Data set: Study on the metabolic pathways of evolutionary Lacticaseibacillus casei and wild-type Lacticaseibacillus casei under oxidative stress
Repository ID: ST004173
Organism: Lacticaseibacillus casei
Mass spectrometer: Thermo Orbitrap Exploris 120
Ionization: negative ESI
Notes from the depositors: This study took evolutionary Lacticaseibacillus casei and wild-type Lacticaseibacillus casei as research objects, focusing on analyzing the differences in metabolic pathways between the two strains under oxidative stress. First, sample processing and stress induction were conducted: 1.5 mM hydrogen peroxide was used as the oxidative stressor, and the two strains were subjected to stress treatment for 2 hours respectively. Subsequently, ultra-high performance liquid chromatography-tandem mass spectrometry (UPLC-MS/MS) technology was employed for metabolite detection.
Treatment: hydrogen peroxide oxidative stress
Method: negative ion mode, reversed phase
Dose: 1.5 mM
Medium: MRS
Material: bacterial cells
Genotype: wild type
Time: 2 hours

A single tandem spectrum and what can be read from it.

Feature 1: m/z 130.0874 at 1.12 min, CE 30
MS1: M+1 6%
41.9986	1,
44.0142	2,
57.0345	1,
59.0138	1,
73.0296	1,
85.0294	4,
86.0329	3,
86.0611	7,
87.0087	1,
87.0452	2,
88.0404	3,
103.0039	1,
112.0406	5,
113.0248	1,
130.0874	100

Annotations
1 (130.0874): Composition C6H12NO2-; not identified further. May be an in-source fragment. (p = 1.00).
Peak assignments: 130.0874 C6H12NO2- precursor; 88.0404 C3H6NO2- (C3H6 lost); 87.0452 C4H7O2- (C2H5N lost); 86.0611 C4H8NO- (C2H4O lost); 85.0294 C4H5O2- (C2H7N lost); 73.0296 C3H5O2- (C3H7N lost); 59.0138 C2H3O2- (C4H9N lost); 57.0345 C3H5O- (C3H7NO lost); 44.0142 CH2NO- (C5H10O lost); 41.9986 CNO- (C5H12O lost)
